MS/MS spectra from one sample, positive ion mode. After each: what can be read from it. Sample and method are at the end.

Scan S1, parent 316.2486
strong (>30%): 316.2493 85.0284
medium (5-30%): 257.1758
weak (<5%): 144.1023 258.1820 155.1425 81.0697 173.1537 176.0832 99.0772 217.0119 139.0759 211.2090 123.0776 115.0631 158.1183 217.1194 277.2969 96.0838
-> CAR 10:0, C17H33NO4, [M+H]+; acylcarnitine by its class-specific fragments. RT 5.5 min.
Peak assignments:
  m/z 316.2493 C17H34NO4+ (precursor)
  m/z 257.1758 C14H25O4+ loss of C3H9N
  m/z 155.1425 C10H19O+
  m/z 144.1023 C7H14NO2+
  m/z 85.0284 C4H5O2+

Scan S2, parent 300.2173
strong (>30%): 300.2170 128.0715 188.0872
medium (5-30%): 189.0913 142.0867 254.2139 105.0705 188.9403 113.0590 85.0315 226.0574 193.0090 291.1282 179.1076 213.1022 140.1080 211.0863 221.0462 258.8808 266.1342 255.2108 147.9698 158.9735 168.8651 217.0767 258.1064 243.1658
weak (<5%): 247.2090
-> Ion formula C16H30NO4+; adduct and structure open. (p = 0.92). RT 4.9 min.
Peak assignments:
  m/z 300.2170 C16H30NO4+ (precursor)
  m/z 142.0867 C7H12NO2+
  m/z 140.1080 C8H14NO+
  m/z 128.0715 C6H10NO2+
  m/z 113.0590 C6H9O2+
  m/z 105.0705 C8H9+

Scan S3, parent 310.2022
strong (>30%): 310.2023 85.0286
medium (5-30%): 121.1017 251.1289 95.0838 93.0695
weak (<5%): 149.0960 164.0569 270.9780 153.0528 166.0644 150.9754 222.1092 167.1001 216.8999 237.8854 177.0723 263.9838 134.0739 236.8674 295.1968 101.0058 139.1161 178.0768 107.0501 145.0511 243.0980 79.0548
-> Ion formula C17H28NO4+; adduct and structure open. (p = 0.97). RT 4.4 min.
Peak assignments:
  m/z 310.2023 C17H28NO4+ (precursor)
  m/z 251.1289 C14H19O4+ loss of C3H9N
  m/z 166.0644 C12H8N+
  m/z 149.0960 C10H13O+
  m/z 121.1017 C9H13+
  m/z 107.0501 C7H7O+
  m/z 93.0695 C7H9+
  m/z 85.0286 C4H5O2+
  m/z 79.0548 C6H7+

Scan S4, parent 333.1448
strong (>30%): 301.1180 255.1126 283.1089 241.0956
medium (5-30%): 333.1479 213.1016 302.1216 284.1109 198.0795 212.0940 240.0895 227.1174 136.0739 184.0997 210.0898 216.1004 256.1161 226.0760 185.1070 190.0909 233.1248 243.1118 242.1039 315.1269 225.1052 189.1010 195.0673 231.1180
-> C17H21N2O5+; most likely C17H20N2O5 as [M+H]+. No structure assigned. (p = 0.94). RT 4.1 min.
Peak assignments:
  m/z 333.1479 C17H21N2O5+ (precursor)
  m/z 301.1180 C16H17N2O4+ loss of CH4O
  m/z 283.1089 C16H15N2O3+ loss of CH6O2
  m/z 255.1126 C15H15N2O2+ loss of C2H6O3
  m/z 241.0956 C11H15NO5+•
  m/z 240.0895 C14H12N2O2+•
  m/z 227.1174 C14H15N2O+
  m/z 213.1016 C13H13N2O+
  m/z 212.0940 C13H12N2O+•
  m/z 198.0795 C12H10N2O+•
  m/z 185.1070 C12H13N2+

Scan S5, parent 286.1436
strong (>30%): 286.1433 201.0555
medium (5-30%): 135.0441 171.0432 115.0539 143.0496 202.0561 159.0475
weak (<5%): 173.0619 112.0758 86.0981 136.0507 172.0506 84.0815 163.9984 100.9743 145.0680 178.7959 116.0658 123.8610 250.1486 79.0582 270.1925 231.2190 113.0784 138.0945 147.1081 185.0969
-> Level 2: Piperine | C17H19NO3 | [M+H]+ | O=C(C=CC=Cc1ccc2c(c1)OCO2)N1CCCCC1. Class: Alkaloids and derivatives. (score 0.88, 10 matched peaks). RT 6.4 min.
Peak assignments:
  m/z 286.1433 C17H20NO3+ (precursor)
  m/z 201.0555 C12H9O3+ loss of C5H11N
  m/z 143.0496 C10H7O+
  m/z 135.0441 C8H7O2+
  m/z 115.0539 C9H7+
  m/z 112.0758 C6H10NO+
  m/z 84.0815 C5H10N+ tetrahydropyridinium (piperidine type)

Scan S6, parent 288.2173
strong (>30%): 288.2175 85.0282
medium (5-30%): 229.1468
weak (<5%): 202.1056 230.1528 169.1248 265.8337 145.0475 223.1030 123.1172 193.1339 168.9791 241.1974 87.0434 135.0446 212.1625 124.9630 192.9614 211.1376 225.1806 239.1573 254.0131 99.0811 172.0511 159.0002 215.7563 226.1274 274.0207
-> Ion formula C15H30NO4+; adduct and structure open. Class: Fatty Acyls. (p = 1.00). RT 4.4 min.
Peak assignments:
  m/z 288.2175 C15H30NO4+ (precursor)
  m/z 135.0446 C8H7O2+
  m/z 123.1172 C9H15+
  m/z 99.0811 C6H11O+
  m/z 87.0434 C4H7O2+
  m/z 85.0282 C4H5O2+

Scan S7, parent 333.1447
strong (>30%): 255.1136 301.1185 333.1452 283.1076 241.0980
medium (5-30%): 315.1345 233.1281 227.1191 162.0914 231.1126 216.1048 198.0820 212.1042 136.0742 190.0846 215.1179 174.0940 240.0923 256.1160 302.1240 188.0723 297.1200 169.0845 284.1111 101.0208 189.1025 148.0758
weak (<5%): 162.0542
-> C17H21N2O5+; most likely C17H20N2O5 as [M+H]+. No structure assigned. (p = 0.94). RT 4.1 min.
Peak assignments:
  m/z 333.1452 C17H21N2O5+ (precursor)
  m/z 315.1345 C17H19N2O4+ loss of H2O
  m/z 301.1185 C16H17N2O4+ loss of CH4O
  m/z 283.1076 C16H15N2O3+ loss of CH6O2
  m/z 255.1136 C15H15N2O2+ loss of C2H6O3
  m/z 241.0980 C14H13N2O2+ loss of C3H8O3
  m/z 233.1281 C13H17N2O2+
  m/z 231.1126 C13H15N2O2+
  m/z 227.1191 C14H15N2O+
  m/z 215.1179 C13H15N2O+
  m/z 212.1042 C11H16O4+•
  m/z 189.1025 C11H13N2O+
  m/z 162.0914 C10H12NO+
  m/z 162.0542 C9H8NO2+
  m/z 148.0758 C9H10NO+

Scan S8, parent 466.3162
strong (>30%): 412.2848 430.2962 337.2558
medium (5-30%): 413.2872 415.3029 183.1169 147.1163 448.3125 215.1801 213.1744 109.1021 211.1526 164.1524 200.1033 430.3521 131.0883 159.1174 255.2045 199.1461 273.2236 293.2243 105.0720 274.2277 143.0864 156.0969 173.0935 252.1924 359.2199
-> Ion formula C26H44NO6+; adduct and structure open. (p = 1.00). RT 5.4 min.
Peak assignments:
  m/z 430.2962 C26H40NO4+ loss of 2 H2O
  m/z 412.2848 C26H38NO3+ loss of 3 H2O
  m/z 215.1801 C16H23+
  m/z 183.1169 C14H15+
  m/z 159.1174 C12H15+
  m/z 147.1163 C11H15+
  m/z 143.0864 C11H11+
  m/z 109.1021 C8H13+

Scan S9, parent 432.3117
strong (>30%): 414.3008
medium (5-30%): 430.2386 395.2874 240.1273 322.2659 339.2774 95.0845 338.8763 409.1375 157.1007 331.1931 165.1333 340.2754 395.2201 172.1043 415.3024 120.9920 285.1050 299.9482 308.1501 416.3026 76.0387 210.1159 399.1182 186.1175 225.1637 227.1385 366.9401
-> Ion formula C26H42NO4+; adduct and structure open. (p = 0.96). RT 6.3 min.
Peak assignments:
  m/z 414.3008 C26H40NO3+ loss of H2O
  m/z 340.2754 C24H36O+•
  m/z 322.2659 C24H34+•
  m/z 225.1637 C17H21+
  m/z 157.1007 C12H13+
  m/z 76.0387 C2H6NO2+

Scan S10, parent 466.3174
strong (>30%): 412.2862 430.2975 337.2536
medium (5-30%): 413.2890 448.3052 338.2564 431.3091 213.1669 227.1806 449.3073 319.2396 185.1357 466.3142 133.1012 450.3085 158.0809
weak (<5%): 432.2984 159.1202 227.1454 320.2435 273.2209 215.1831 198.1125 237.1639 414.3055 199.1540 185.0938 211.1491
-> Level 3: C26H43NO6 | [M+H]+ | glycocholic acid or isomer | CC(CCC(=O)NCC(=O)O)C1CCC2C3C(O)CC4CC(O)CCC4(C)C3CC(O)C12C. Compound class: Steroids and steroid derivatives. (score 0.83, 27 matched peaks). RT 5.4 min.
Peak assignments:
  m/z 466.3142 C26H44NO6+ (precursor)
  m/z 448.3052 C26H42NO5+ loss of H2O
  m/z 430.2975 C26H40NO4+ loss of 2 H2O
  m/z 412.2862 C26H38NO3+ loss of 3 H2O
  m/z 337.2536 C24H33O+
  m/z 227.1806 C17H23+
  m/z 211.1491 C16H19+
  m/z 198.1125 C10H16NO3+
  m/z 158.0809 C7H12NO3+

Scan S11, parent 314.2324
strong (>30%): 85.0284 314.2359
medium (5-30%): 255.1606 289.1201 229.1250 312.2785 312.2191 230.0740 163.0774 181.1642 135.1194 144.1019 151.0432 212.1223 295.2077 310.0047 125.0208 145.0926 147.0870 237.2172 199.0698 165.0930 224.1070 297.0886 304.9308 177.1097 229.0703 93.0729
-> acylcarnitine; CAR 10:1; C17H31NO4; [M+H]+. RT 4.9 min.
Peak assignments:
  m/z 314.2359 C17H32NO4+ (precursor)
  m/z 144.1019 C7H14NO2+
  m/z 85.0284 C4H5O2+

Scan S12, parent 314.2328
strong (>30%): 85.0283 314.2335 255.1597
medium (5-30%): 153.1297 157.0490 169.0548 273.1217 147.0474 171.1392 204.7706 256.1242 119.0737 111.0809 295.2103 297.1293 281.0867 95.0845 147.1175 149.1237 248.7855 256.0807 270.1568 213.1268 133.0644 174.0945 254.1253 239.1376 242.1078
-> Ion formula C17H32NO4+; adduct and structure open. Class: Fatty Acyls. (p = 0.97). RT 5.0 min.
Peak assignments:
  m/z 314.2335 C17H32NO4+ (precursor)
  m/z 255.1597 C14H23O4+ loss of C3H9N
  m/z 157.0490 C7H9O4+
  m/z 147.1175 C11H15+
  m/z 133.0644 C9H9O+
  m/z 111.0809 C7H11O+
  m/z 85.0283 C4H5O2+

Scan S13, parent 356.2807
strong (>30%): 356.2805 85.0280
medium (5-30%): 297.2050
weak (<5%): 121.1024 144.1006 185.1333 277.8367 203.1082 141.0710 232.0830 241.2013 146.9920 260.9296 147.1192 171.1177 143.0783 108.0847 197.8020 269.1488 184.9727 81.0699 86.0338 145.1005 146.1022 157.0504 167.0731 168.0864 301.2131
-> acylcarnitine; CAR 13:1; C20H37NO4; [M+H]+. RT 6.3 min.
Peak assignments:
  m/z 356.2805 C20H38NO4+ (precursor)
  m/z 185.1333 C14H17+
  m/z 171.1177 C13H15+
  m/z 157.0504 C7H9O4+
  m/z 145.1005 C11H13+
  m/z 141.0710 C11H9+
  m/z 85.0280 C4H5O2+
  m/z 81.0699 C6H9+

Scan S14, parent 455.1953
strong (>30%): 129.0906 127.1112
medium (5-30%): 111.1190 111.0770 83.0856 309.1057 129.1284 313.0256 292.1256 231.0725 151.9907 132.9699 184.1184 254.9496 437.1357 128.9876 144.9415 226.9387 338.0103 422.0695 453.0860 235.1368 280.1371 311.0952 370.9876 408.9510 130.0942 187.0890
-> No annotation. RT 4.5 min.

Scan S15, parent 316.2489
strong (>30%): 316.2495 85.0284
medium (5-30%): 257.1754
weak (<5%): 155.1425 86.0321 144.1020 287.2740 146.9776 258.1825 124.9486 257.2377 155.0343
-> CAR 10:0, C17H33NO4, [M+H]+; acylcarnitine by its class-specific fragments. Branching and the place of the chain on the backbone are not determined. RT 5.5 min.
Peak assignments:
  m/z 316.2495 C17H34NO4+ (precursor)
  m/z 257.1754 C14H25O4+ loss of C3H9N
  m/z 155.1425 C10H19O+
  m/z 85.0284 C4H5O2+

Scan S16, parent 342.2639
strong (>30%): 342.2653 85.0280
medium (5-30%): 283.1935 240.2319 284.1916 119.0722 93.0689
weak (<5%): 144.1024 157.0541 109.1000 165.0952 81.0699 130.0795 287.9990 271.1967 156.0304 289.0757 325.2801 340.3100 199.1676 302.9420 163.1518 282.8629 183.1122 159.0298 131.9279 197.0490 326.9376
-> Ion formula C19H36NO4+; adduct and structure open. Class: Fatty Acyls. (p = 0.90). RT 6.0 min.
Peak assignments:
  m/z 342.2653 C19H36NO4+ (precursor)
  m/z 240.2319 C15H30NO+
  m/z 144.1024 C7H14NO2+
  m/z 119.0722 C8H9N+•
  m/z 85.0280 C4H5O2+
  m/z 81.0699 C6H9+

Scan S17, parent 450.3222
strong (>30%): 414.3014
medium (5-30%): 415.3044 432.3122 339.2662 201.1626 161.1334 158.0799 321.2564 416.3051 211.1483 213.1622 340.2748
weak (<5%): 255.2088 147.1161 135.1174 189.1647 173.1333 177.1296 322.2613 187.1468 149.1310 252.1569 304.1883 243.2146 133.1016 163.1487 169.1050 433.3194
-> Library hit: Glycoursodeoxycholic acid; C26H43NO5; [M+H]+; CC(CCC(=O)NCC(=O)O)C1CCC2C3C(O)CC4CC(O)CCC4(C)C3CCC12C. Class: Lipids and lipid-like molecules > Steroids and steroid derivatives. RT 6.1 min.
Peak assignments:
  m/z 432.3122 C26H42NO4+ loss of H2O
  m/z 414.3014 C26H40NO3+ loss of 2 H2O
  m/z 211.1483 C16H19+
  m/z 189.1647 C14H21+
  m/z 173.1333 C13H17+
  m/z 163.1487 C12H19+
  m/z 161.1334 C12H17+
  m/z 147.1161 C11H15+
  m/z 135.1174 C10H15+

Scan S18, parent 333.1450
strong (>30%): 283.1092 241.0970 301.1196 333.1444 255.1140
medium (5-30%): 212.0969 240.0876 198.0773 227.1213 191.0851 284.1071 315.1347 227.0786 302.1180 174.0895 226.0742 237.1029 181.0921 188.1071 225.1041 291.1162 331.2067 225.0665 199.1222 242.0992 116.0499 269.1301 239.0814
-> C17H21N2O5+; most likely C17H20N2O5 as [M+H]+. No structure assigned. (p = 0.92). RT 4.1 min.
Peak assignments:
  m/z 333.1444 C17H21N2O5+ (precursor)
  m/z 315.1347 C17H19N2O4+ loss of H2O
  m/z 301.1196 C16H17N2O4+ loss of CH4O
  m/z 283.1092 C16H15N2O3+ loss of CH6O2
  m/z 255.1140 C15H15N2O2+ loss of C2H6O3
  m/z 241.0970 C14H13N2O2+ loss of C3H8O3
  m/z 240.0876 C11H14NO5+ loss of C6H7N
  m/z 239.0814 C14H11N2O2+ loss of C3H10O3
  m/z 237.1029 C15H13N2O+ loss of C2H8O4
  m/z 227.0786 C10H13NO5+•
  m/z 191.0851 C15H11+
  m/z 188.1071 C12H14NO+
  m/z 116.0499 C8H6N+

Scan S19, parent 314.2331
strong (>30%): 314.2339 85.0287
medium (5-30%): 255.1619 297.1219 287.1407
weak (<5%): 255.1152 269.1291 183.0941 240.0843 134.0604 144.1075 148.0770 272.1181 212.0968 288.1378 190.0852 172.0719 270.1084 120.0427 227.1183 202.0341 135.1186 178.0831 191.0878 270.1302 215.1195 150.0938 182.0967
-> Ion formula C17H32NO4+; adduct and structure open. Class: Fatty Acyls. (p = 0.94). RT 5.0 min.
Peak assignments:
  m/z 314.2339 C17H32NO4+ (precursor)
  m/z 134.0604 C8H8NO+
  m/z 85.0287 C4H5O2+

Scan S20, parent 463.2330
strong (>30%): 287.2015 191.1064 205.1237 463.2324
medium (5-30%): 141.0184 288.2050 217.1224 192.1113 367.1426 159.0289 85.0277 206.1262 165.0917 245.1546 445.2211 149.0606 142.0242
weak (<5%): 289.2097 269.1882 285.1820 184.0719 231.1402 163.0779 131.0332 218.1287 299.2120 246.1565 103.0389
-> Ion formula C25H35O8+; adduct and structure open. (p = 0.98). RT 6.3 min.
Peak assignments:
  m/z 463.2324 C25H35O8+ (precursor)
  m/z 445.2211 C25H33O7+ loss of H2O
  m/z 287.2015 C19H27O2+
  m/z 245.1546 C16H21O2+
  m/z 217.1224 C14H17O2+
  m/z 191.1064 C12H15O2+
  m/z 165.0917 C10H13O2+
  m/z 159.0289 C6H7O5+
  m/z 149.0606 C9H9O2+
  m/z 141.0184 C6H5O4+
  m/z 85.0277 C4H5O2+

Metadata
Source: Homo sapiens
MS platform: maXis 4G
Preparation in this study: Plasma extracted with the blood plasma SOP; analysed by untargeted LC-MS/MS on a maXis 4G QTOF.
Material: blood plasma
Clinical group: healthy
Title: Nobel twin study blood plasma
Tags: blood, serum, twins, NAFLD, Cirrhosis
